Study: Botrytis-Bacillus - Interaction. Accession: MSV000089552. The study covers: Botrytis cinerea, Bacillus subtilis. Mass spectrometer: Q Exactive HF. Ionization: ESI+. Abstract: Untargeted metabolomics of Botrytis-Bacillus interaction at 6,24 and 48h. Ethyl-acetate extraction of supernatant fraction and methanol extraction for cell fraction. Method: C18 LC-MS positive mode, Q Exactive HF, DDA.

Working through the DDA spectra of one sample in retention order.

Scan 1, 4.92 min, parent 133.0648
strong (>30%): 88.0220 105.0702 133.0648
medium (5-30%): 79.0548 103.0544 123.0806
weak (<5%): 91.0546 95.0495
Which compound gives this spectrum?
Peaks explained: 105.0702 C8H9+, 79.0548 C6H7+. The ion is C9H9O+. (p = 1.00)

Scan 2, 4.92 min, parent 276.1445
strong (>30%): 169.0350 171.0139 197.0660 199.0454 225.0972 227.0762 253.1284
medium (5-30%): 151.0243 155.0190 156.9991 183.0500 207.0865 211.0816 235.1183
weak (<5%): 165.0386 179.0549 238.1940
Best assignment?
No confident match or formula.

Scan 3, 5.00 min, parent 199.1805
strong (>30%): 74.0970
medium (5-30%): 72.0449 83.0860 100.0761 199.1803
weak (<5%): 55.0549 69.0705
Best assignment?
C11H23N2O+; most likely C11H22N2O as [M+H]+. No structure assigned. (p = 0.96).
Candidates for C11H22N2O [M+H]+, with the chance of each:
3-cyclohexyl-1,1-diethylurea, CCN(CC)C(=O)NC1CCCCC1 (20%)
none of these (80%)

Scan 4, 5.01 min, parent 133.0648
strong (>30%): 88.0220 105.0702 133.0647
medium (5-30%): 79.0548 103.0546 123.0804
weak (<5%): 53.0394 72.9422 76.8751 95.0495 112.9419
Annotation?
The ion is C9H9O+. (p = 1.00)

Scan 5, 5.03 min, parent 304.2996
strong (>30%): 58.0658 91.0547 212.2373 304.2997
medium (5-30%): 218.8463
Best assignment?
Peaks explained: 212.2373 C14H30N+, 91.0547 C7H7+. [M]+ of C21H38N: Benzododecinium, CCCCCCCCCCCC[N+](C)(C)Cc1ccccc1, or an isomer much like it. Likely class: Benzene and substituted derivatives. (p = 0.97).
Candidates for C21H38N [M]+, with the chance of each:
Benzododecinium, CCCCCCCCCCCC[N+](C)(C)Cc1ccccc1 (97%)
none of these (3%)

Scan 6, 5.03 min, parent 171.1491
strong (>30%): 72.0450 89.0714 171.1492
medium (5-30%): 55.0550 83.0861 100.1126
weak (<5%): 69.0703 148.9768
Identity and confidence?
C9H19N2O+; most likely C9H18N2O as [M+H]+. No structure assigned. (p = 0.90).
Candidates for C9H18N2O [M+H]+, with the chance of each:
3-Cyclohexyl-1,1-dimethylurea, CN(C)C(=O)NC1CCCCC1 (28%)
none of these (72%)

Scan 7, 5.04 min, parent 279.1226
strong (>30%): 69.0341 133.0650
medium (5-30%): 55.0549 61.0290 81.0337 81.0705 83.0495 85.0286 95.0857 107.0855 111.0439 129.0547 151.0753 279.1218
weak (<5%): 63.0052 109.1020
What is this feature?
The ion is C15H19O5+. (p = 1.00)

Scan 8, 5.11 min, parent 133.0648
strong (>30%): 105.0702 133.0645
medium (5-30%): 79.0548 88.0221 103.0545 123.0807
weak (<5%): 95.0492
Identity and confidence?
The ion is C9H9O+. Likely class: Benzene and substituted derivatives. (p = 1.00)

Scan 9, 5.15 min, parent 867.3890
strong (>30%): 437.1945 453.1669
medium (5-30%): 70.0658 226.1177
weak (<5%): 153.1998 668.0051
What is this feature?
Unassigned.

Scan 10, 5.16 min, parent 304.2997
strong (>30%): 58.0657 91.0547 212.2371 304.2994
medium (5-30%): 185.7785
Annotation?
[M]+ of C21H38N: Benzododecinium, CCCCCCCCCCCC[N+](C)(C)Cc1ccccc1, or an isomer much like it. (p = 0.97).
Candidates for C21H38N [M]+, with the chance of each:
Benzododecinium, CCCCCCCCCCCC[N+](C)(C)Cc1ccccc1 (97%)
none of these (3%)

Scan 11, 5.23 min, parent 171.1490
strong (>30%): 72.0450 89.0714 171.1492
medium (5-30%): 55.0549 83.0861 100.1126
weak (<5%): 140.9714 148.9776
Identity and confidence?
C9H19N2O+; most likely C9H18N2O as [M+H]+. No structure assigned. (p = 0.90).
Candidates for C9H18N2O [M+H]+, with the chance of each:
3-Cyclohexyl-1,1-dimethylurea, CN(C)C(=O)NC1CCCCC1 (28%)
none of these (72%)

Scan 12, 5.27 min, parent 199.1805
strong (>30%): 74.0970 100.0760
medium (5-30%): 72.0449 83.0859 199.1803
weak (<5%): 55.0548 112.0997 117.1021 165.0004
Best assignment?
Peaks explained: 100.0760 C5H10NO+, 83.0859 C6H11+, 74.0970 C4H12N+. C11H23N2O+; most likely C11H22N2O as [M+H]+. No structure assigned. (p = 0.96).
Candidates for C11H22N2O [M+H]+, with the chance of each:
3-cyclohexyl-1,1-diethylurea, CCN(CC)C(=O)NC1CCCCC1 (20%)
none of these (80%)
